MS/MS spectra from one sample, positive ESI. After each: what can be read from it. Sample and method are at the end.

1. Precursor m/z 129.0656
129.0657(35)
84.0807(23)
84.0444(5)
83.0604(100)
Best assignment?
Composition C5H9N2O2+; not identified further. Class: Carboxylic acids and derivatives. (p = 1.00). Retention 0.3 min.
Peak formulas, by exact mass: 83.0604 C4H7N2+ (CH2O2 lost); 84.0444 C4H6NO+ (CH3NO lost); 129.0657 C5H9N2O2+ (precursor)
Structure candidates, most likely first: Glutamine, NC(=O)CCC(N)C(=O)O as [M+H-H2O]+ (30%); 2-Amino-4-cyanobutanoic acid, N#CCCC(N)C(=O)O as [M+H]+ (17%); 5-amino-3,4-dihydro-2H-pyrrole-2-carboxylic acid, NC1=NC(C(=O)O)CC1 as [M+H]+ (6%); not listed (47%)

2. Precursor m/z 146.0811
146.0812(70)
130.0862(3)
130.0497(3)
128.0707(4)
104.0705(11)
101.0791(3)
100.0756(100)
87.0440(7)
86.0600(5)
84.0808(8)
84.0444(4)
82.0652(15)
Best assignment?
Ion C6H12NO3+, likely [M+H]+ of C6H11NO3; structure open. Class: Carboxylic acids and derivatives. (p = 0.96). Retention 0.3 min.
Peak formulas, by exact mass: 82.0652 C5H8N+ (CH2O2 + H2O lost); 84.0444 C4H6NO+ (C2H6O2 lost); 84.0808 C5H10N+ (CH2O3 lost); 86.0600 C4H8NO+ (C2H4O2 lost); 87.0440 C4H7O2+ (C2H5NO lost); 100.0756 C5H10NO+ (CH2O2 lost); 104.0705 C4H10NO2+ (C2H2O lost); 128.0707 C6H10NO2+ (H2O lost); 146.0812 C6H12NO3+ (precursor)
Structure candidates for C6H11NO3 [M+H]+, most likely first: CN1CC(O)CC1C(=O)O (11%); O=C(O)C1CCC(O)CN1 (3%); not listed (86%)

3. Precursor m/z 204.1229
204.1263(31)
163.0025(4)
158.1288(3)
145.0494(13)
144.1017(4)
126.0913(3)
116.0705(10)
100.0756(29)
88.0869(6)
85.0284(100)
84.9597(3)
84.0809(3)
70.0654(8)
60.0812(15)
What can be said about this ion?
Composition C9H18NO4+; not identified further. (p = 1.00). Retention 0.3 min.
Peak formulas, by exact mass: 60.0812 C3H10N+ (C6H8O4 lost); 70.0654 C4H8N+ (C5H10O4 lost); 85.0284 C4H5O2+ (C5H13NO2 lost); 100.0756 C5H10NO+ (C4H8O3 lost); 116.0705 C5H10NO2+ (C4H8O2 lost); 145.0494 C6H9O4+ (C3H9N lost)

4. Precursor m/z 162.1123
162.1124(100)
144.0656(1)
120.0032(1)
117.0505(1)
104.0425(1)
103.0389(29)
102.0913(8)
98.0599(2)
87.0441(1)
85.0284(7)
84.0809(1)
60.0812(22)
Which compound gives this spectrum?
Composition C7H16NO3+; not identified further. (p = 1.00). Retention 0.3 min.
Peak formulas, by exact mass: 60.0812 C3H10N+ (C4H6O3 lost); 85.0284 C4H5O2+ (C3H11NO lost); 98.0599 C5H8NO+ (C2H8O2 lost); 102.0913 C5H12NO+ (C2H4O2 lost); 103.0389 C4H7O3+ (C3H9N lost); 162.1124 C7H16NO3+ (precursor)

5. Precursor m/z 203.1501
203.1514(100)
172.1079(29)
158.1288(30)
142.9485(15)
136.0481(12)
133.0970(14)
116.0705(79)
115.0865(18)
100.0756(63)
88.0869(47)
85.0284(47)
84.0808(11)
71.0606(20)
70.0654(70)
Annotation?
Ion C8H19N4O2+, likely [M+H]+ of C8H18N4O2; structure open. Class: Carboxylic acids and derivatives. (p = 0.96). Retention 0.3 min.
Peak formulas, by exact mass: 70.0654 C4H8N+ (C4H11N3O2 lost); 71.0606 C3H7N2+ (C5H12N2O2 lost); 84.0808 C5H10N+ (C3H9N3O2 lost); 85.0284 C4H5O2+ (C4H14N4 lost); 88.0869 C3H10N3+ (C5H9NO2 lost); 100.0756 C5H10NO+ (C3H9N3O lost); 115.0865 C5H11N2O+ (C3H8N2O lost); 116.0705 C5H10NO2+ (C3H9N3 lost); 133.0970 C5H13N2O2+ (C3H6N2 lost); 158.1288 C7H16N3O+ (CH3NO lost); 172.1079 C7H14N3O2+ (CH5N lost); 203.1514 C8H19N4O2+ (precursor)
Structure candidates for C8H18N4O2 [M+H]+, most likely first: Symmetric dimethylarginine, CN=C(NC)NCCCC(N)C(=O)O (42%); not listed (58%)

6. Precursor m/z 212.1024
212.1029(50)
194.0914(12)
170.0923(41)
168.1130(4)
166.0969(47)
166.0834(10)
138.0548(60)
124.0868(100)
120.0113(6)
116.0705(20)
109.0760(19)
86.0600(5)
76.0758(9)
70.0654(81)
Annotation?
Ion C9H14N3O3+, likely [M+H]+ of C9H13N3O3; structure open. (p = 0.98). Retention 0.3 min.
Peak formulas, by exact mass: 70.0654 C4H8N+ (C5H6N2O3 lost); 76.0758 C3H10NO+ (C6H4N2O2 lost); 86.0600 C4H8NO+ (C5H6N2O2 lost); 109.0760 C6H9N2+ (C3H5NO3 lost); 116.0705 C5H10NO2+ (C4H4N2O lost); 124.0868 C6H10N3+ (C3H4O3 lost); 138.0548 C7H8NO2+ (C2H6N2O lost); 166.0969 C8H12N3O+ (CH2O2 lost); 170.0923 C7H12N3O2+ (C2H2O lost); 194.0914 C9H12N3O2+ (H2O lost); 212.1029 C9H14N3O3+ (precursor)
Structure candidates for C9H13N3O3 [M+H]+, most likely first: N-Acetyl-1-methyl-histidine, CC(=O)NC(Cc1cn(C)cn1)C(=O)O (7%); N-Acetyl-3-methylhistidine, CC(=O)NC(Cc1cncn1C)C(=O)O (5%); not listed (88%)

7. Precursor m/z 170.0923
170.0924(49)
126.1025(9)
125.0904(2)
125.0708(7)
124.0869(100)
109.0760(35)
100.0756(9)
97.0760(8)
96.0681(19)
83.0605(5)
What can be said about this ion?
Composition C7H12N3O2+; not identified further. (p = 1.00). Retention 0.3 min.
Peak formulas, by exact mass: 83.0605 C4H7N2+ (C3H5NO2 lost); 97.0760 C5H9N2+ (C2H3NO2 lost); 100.0756 C5H10NO+ (C2H2N2O lost); 109.0760 C6H9N2+ (CH3NO2 lost); 124.0869 C6H10N3+ (CH2O2 lost); 125.0708 C6H9N2O+ (CH3NO lost); 126.1025 C6H12N3+ (CO2 lost); 170.0924 C7H12N3O2+ (precursor)

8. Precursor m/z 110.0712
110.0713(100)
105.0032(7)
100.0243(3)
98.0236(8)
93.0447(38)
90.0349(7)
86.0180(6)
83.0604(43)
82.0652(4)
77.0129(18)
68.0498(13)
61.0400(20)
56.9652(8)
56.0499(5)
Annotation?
Ion C5H8N3+, likely [M+H]+ of C5H7N3; structure open. (p = 0.97). Retention 0.2 min.
Peak formulas, by exact mass: 56.0499 C3H6N+ (C2H2N2 lost); 68.0498 C4H6N+ (CH2N2 lost); 83.0604 C4H7N2+ (HCN lost); 93.0447 C5H5N2+ (NH3 lost); 110.0713 C5H8N3+ (precursor)

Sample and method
Organism: Homo sapiens
MS platform: Q Exactive
Study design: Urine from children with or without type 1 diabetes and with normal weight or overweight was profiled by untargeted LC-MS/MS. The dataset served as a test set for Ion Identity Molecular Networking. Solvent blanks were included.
Material: urine
Method: C18 RP-UHPLC, positive mode, Q Exactive
Title: IIN - Seed Urine Data
